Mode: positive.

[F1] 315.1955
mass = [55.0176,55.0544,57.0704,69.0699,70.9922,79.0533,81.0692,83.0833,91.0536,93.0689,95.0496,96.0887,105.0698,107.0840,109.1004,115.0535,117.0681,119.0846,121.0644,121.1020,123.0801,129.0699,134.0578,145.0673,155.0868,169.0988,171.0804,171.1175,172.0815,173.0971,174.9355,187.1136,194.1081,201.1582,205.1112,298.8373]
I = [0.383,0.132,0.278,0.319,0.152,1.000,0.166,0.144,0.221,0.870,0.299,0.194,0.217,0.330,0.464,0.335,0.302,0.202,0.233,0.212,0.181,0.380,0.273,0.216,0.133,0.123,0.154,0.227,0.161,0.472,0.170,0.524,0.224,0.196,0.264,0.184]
label = ["C3H3O+","C4H7+","C4H9+","C5H9+","","C6H7+","C6H9+","","C7H7+","C7H9+","C6H7O+","","C8H9+","","C8H13+","C9H7+","","C9H11+","C8H9O+","C9H13+","C8H11O+","C10H9+","","","","","C12H11O+","C13H15+","","","","","C15H14+•","","",""]
Best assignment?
Ion formula C20H27O3+; adduct and structure open. tR 172 s.

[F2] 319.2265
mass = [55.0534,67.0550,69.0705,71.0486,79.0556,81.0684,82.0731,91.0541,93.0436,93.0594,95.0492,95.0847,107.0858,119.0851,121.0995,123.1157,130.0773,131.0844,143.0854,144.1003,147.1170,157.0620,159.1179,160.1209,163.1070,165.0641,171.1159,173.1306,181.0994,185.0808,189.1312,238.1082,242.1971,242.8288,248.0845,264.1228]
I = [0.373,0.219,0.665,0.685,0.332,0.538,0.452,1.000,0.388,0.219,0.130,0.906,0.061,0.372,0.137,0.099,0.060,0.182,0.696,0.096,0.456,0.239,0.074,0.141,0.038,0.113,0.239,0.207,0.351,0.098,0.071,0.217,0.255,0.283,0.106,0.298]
label = ["C4H7+","C5H7+","C5H9+","C4H7O+","","","","C7H7+","","","C6H7O+","C7H11+","C8H11+","C9H11+","","","","","C11H11+","","C11H15+","","","","","","C13H15+","","","","","","","","",""]
What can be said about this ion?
Ion formula C20H31O3+; adduct and structure open. tR 172 s.

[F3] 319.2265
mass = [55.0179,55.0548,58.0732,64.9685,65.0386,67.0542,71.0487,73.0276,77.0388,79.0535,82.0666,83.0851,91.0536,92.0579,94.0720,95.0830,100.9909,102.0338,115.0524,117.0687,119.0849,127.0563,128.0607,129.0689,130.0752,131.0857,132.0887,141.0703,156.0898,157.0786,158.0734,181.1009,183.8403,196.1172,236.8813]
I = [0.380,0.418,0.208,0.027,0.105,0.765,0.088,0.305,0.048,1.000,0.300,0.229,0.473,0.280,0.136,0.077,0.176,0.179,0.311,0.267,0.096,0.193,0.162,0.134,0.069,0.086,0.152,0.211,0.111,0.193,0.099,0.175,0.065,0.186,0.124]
label = ["C3H3O+","C4H7+","","","C5H5+","C5H7+","C4H7O+","C3H5O2+","C6H5+","C6H7+","","C6H11+","C7H7+","","","","","","","","C9H11+","","","C10H9+","","C10H11+","","C11H9+","","","","","","",""]
What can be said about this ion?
Ion formula C20H31O3+; adduct and structure open. tR 172 s.

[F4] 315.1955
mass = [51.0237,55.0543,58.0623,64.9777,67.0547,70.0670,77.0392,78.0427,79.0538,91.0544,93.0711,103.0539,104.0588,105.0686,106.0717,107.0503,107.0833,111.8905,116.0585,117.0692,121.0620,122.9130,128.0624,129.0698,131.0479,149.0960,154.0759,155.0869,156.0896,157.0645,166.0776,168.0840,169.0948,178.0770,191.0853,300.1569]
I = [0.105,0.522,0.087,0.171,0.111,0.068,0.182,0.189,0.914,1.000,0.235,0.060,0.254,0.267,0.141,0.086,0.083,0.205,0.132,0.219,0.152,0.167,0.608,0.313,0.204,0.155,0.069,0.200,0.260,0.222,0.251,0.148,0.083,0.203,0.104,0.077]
label = ["C4H3+","C4H7+","","","C5H7+","","C6H5+","","C6H7+","C7H7+","","C8H7+","","","","","","","","C9H9+","","","C10H8+•","C10H9+","","C10H13O+","","","","C11H9O+","C13H10+•","","","","",""]
Identity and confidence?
Ion formula C20H27O3+; adduct and structure open. tR 173 s.

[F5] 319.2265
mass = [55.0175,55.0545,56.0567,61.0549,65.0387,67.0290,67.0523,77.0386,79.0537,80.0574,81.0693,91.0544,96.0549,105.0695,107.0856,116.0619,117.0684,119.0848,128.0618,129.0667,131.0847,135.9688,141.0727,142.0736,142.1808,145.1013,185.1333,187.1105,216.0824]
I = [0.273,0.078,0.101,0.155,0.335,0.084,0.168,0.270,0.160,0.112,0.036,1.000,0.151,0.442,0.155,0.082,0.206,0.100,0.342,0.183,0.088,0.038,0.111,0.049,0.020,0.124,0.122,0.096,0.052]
label = ["C3H3O+","C4H7+","","","C5H5+","","","C6H5+","C6H7+","","","C7H7+","","C8H9+","C8H11+","","","C9H11+","C10H8+•","","C10H11+","","","","","C11H13+","C14H17+","",""]
What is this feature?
Ion formula C20H31O3+; adduct and structure open. tR 174 s.

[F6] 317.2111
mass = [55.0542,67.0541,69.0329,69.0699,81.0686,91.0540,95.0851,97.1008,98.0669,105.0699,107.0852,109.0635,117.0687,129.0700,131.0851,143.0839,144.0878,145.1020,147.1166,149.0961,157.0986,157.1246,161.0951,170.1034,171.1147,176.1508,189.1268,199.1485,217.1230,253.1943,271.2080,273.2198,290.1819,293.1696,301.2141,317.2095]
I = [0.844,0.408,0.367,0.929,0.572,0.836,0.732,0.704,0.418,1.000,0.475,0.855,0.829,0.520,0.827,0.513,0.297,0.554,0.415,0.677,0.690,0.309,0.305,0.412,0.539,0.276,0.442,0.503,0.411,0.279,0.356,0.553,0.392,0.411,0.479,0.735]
label = ["C4H7+","C5H7+","C4H5O+","C5H9+","","C7H7+","C7H11+","C7H13+","","C8H9+","C8H11+","","","C10H9+","C10H11+","","","C11H13+","C11H15+","C10H13O+","","","C11H13O+","","","","C13H17O+","C15H19+","C14H17O2+","C19H25+ loss of CH2O2 + H2O","","C19H29O+ loss of CO2","","","","C20H29O3+ (precursor)"]
Annotation?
Ion formula C20H29O3+; adduct and structure open. tR 175 s.

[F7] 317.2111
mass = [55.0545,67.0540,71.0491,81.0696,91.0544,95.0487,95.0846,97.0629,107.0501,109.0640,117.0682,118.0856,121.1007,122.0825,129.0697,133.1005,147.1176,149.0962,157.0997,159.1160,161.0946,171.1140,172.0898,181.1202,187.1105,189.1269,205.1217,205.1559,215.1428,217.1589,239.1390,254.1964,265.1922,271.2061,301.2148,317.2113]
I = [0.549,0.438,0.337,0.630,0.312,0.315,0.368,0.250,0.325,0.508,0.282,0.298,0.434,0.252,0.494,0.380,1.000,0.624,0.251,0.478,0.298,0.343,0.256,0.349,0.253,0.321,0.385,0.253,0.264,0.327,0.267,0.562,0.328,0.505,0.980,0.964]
label = ["C4H7+","C5H7+","C4H7O+","C6H9+","C7H7+","C6H7O+","C7H11+","","","C7H9O+","","","C9H13+","","C10H9+","C10H13+","C11H15+","C10H13O+","","C12H15+","","","","","","C13H17O+","C13H17O2+","","C15H19O+","C15H21O+","","","","C19H27O+ loss of CH2O2","","C20H29O3+ (precursor)"]
Annotation?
Ion formula C20H29O3+; adduct and structure open. tR 176 s.

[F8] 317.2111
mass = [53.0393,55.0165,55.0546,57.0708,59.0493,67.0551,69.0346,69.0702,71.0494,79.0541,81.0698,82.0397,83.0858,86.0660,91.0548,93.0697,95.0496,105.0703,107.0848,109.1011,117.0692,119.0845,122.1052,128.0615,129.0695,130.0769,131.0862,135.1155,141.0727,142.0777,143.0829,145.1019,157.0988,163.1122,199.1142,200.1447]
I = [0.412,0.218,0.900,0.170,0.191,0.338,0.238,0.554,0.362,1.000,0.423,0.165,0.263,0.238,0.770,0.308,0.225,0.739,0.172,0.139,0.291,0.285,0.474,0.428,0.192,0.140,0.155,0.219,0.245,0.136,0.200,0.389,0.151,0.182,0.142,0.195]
label = ["C4H5+","","C4H7+","C4H9+","C3H7O+","C5H7+","","C5H9+","C4H7O+","C6H7+","C6H9+","","C6H11+","","C7H7+","C7H9+","C6H7O+","C8H9+","C8H11+","C8H13+","C9H9+","C9H11+","","C10H8+•","C10H9+","C10H10+•","C10H11+","","","C11H10+•","","C11H13+","","C11H15O+","",""]
Best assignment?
Likely formula C20H28O3 ([M+H]+, ion C20H29O3+). tR 176 s.

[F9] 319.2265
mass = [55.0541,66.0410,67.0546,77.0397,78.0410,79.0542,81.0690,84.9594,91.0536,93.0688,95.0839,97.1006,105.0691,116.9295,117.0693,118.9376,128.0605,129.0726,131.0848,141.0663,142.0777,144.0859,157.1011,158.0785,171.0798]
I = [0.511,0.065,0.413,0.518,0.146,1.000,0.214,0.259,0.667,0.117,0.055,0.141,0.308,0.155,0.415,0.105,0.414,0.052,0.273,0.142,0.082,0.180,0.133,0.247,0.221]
label = ["C4H7+","","C5H7+","","","C6H7+","C6H9+","","C7H7+","","","C7H13+","C8H9+","","C9H9+","","","","C10H11+","","","","C12H13+","","C12H11O+"]
Which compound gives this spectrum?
Ion formula C20H31O3+; adduct and structure open. tR 177 s.

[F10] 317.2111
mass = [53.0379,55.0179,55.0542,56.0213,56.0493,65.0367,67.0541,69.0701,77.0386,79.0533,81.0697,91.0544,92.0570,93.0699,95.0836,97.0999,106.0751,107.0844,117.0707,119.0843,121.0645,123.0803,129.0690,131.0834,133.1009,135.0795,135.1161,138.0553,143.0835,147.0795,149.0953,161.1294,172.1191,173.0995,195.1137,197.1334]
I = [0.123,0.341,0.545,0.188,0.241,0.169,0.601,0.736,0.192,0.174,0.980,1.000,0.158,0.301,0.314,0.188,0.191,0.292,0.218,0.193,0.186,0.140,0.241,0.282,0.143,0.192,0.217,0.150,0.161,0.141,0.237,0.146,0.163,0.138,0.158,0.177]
label = ["C4H5+","C3H3O+","C4H7+","","","","C5H7+","C5H9+","C6H5+","C6H7+","C6H9+","C7H7+","","C7H9+","","","","","C9H9+","","C8H9O+","C8H11O+","C10H9+","","C10H13+","C9H11O+","C10H15+","","","C10H11O+","C10H13O+","","","","","C15H17+"]
What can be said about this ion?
Ion formula C20H29O3+; adduct and structure open. tR 177 s.

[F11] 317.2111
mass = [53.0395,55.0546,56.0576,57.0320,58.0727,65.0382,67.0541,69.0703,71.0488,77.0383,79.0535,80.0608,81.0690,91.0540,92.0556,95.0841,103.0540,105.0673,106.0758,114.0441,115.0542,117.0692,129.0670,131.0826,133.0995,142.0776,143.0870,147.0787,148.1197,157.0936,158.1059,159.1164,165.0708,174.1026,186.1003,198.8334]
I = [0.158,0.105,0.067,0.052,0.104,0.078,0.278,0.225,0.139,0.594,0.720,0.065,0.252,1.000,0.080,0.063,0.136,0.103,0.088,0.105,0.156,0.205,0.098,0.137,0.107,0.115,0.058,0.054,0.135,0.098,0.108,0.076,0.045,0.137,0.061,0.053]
label = ["C4H5+","C4H7+","","","","C5H5+","C5H7+","C5H9+","C4H7O+","C6H5+","C6H7+","","C6H9+","C7H7+","","","C8H7+","","","","C9H7+","C9H9+","","","","C11H10+•","","","","","","C12H15+","C13H9+","","",""]
Which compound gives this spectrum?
Ion formula C20H29O3+; adduct and structure open. tR 178 s.

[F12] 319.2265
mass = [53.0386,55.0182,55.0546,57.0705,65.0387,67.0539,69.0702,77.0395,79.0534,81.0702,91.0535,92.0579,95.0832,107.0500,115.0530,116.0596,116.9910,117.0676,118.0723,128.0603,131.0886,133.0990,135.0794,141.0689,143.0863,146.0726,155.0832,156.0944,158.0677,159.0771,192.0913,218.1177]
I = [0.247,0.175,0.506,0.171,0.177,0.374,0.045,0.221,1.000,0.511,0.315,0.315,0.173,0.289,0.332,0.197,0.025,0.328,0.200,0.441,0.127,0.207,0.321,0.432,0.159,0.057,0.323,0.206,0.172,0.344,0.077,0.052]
label = ["C4H5+","C3H3O+","C4H7+","C4H9+","C5H5+","C5H7+","C5H9+","C6H5+","C6H7+","C6H9+","C7H7+","","","C7H7O+","","","","","","","","","C9H11O+","C11H9+","C11H11+","","","","","","",""]
What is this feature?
Ion formula C20H31O3+; adduct and structure open. Likely class: Fatty Acyls. tR 178 s.

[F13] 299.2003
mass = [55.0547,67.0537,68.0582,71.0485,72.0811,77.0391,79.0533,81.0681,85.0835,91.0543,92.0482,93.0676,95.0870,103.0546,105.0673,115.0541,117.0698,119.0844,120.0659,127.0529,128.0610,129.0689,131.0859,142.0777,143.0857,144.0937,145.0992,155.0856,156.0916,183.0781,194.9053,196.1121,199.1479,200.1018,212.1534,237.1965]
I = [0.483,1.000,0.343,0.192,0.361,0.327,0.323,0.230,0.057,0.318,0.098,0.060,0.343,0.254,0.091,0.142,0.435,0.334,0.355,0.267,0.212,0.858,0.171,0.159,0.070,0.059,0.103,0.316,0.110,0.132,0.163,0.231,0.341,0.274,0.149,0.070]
label = ["C4H7+","C5H7+","","C4H7O+","","C6H5+","C6H7+","","","C7H7+","","","","C8H7+","","C9H7+","C9H9+","","","","","C10H9+","C10H11+","C11H10+•","C11H11+","","","C12H11+","","","","","C15H19+","","",""]
Annotation?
Ion formula C20H27O2+; adduct and structure open. tR 178 s.
Possible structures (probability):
- Norethynodrel, C#CC1(O)CCC2C3CCC4=C(CCC(=O)C4)C3CCC21C as [M+H]+: 19%
- C#CC12CCC3C4CCC(=O)C=C4CCC3C1CCC2(C)O as [M+H]+: 4%
- Norethindrone, C#CC1(O)CCC2C3CCC4=CC(=O)CCC4C3CCC21C as [M+H]+: 4%
- 15-deoxy-PGJ2, CCCCCC=CC=C1C(=O)C=CC1CC=CCCCC(=O)O as [M+H-H2O]+: 3%
- not listed: 70%

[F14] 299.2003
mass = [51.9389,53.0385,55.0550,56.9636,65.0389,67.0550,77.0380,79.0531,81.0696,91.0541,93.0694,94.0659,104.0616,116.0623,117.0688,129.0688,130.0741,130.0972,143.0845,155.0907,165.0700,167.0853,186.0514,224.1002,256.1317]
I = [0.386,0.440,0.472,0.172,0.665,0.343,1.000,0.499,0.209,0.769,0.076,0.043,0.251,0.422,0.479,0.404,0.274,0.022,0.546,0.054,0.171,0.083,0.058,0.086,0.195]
label = ["","C4H5+","C4H7+","","C5H5+","C5H7+","C6H5+","","C6H9+","C7H7+","C7H9+","","C8H8+•","C9H8+•","","C10H9+","","","C11H11+","","","C13H11+","","",""]
Annotation?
Ion formula C20H27O2+; adduct and structure open. tR 178 s.

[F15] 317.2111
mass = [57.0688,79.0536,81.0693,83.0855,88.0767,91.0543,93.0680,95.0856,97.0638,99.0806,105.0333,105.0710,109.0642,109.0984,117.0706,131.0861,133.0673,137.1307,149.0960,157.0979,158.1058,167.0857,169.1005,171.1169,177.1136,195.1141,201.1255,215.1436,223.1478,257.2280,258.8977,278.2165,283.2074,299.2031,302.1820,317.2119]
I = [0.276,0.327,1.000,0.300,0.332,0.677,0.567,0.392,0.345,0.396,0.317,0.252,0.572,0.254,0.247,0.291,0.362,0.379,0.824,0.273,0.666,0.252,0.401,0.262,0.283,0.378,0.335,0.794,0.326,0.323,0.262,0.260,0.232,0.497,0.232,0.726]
label = ["","C6H7+","C6H9+","C6H11+","","C7H7+","","C7H11+","C6H9O+","C6H11O+","C7H5O+","","C7H9O+","","C9H9+","C10H11+","","","C10H13O+","","","C13H11+","C13H13+","C13H15+","","","","C15H19O+","C17H19+ loss of C3H10O3","","","","","","","C20H29O3+ (precursor)"]
Annotation?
Ion formula C20H29O3+; adduct and structure open. tR 180 s.

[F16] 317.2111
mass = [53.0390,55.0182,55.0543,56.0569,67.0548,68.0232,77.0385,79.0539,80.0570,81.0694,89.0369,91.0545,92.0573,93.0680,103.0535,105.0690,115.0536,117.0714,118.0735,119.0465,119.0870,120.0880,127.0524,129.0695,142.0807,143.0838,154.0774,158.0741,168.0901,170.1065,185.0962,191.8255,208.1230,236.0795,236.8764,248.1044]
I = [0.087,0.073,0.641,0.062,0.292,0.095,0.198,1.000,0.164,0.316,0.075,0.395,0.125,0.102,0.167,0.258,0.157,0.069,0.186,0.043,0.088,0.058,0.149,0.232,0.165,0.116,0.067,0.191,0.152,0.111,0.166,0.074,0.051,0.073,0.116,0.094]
label = ["C4H5+","C3H3O+","C4H7+","","C5H7+","","C6H5+","C6H7+","","C6H9+","","C7H7+","","","C8H7+","C8H9+","C9H7+","","","","","","","C10H9+","","","","","","","C13H13O+","","","","",""]
Annotation?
Ion formula C20H29O3+; adduct and structure open. tR 180 s.
Possible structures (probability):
- PGI2, CCCCCC(O)C=CC1C(O)CC2OC(=CCCCC(=O)O)CC21 as [M+H-2H2O]+: 9%
- Prostaglandin H2, CCCCCC(O)C=CC1C2CC(OO2)C1CC=CCCCC(=O)O as [M+H-2H2O]+: 4%
- 15-deoxy-PGJ2, CCCCCC=CC=C1C(=O)C=CC1CC=CCCCC(=O)O as [M+H]+: 4%
- CCCCCCC=CC1C=CC(=O)C1=CC=CCCCC(=O)O as [M+H]+: 3%
- not listed: 80%

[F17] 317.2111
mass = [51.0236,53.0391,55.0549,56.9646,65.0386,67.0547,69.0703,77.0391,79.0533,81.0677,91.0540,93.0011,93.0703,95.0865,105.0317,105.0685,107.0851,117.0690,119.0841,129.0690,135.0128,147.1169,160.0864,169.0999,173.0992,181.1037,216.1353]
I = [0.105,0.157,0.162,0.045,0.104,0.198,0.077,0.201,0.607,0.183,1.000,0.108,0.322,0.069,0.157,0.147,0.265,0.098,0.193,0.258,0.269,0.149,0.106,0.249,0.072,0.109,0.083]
label = ["C4H3+","C4H5+","C4H7+","","C5H5+","C5H7+","C5H9+","C6H5+","C6H7+","","C7H7+","","C7H9+","","","","C8H11+","C9H9+","","C10H9+","","C11H15+","","","","",""]
What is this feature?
Ion formula C20H29O3+; adduct and structure open. tR 183 s.
Possible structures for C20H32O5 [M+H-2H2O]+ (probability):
- PGI2, CCCCCC(O)C=CC1C(O)CC2OC(=CCCCC(=O)O)CC21: 24%
- Prostaglandin E2, CCCCCC(O)C=CC1C(O)CC(=O)C1CC=CCCCC(=O)O: 6%
- Prostaglandin H2, CCCCCC(O)C=CC1C2CC(OO2)C1CC=CCCCC(=O)O: 5%
- not listed: 65%

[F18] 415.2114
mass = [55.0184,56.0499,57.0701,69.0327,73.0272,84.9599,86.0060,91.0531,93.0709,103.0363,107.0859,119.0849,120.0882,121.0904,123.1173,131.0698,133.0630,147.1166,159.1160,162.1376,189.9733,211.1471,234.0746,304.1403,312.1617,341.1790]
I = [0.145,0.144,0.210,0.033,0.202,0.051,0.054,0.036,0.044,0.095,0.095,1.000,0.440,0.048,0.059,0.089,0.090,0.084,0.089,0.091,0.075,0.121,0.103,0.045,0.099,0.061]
label = ["C3H3O+","","C4H9+","","","","","","","","C8H11+","C9H11+","","","C9H15+","C6H11O3+","","C11H15+","C12H15+","","","C16H19+","","","",""]
Identity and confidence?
Ion formula C24H31O6+; adduct and structure open. tR 185 s.

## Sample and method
Organism or sample type: Tunicata
MS platform: 6545 Q-TOF LC/MS
Preparation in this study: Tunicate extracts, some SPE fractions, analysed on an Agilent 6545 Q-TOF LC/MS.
Material: tunicate
Method: Agilent 6545 Q-TOF LC/MS
Study: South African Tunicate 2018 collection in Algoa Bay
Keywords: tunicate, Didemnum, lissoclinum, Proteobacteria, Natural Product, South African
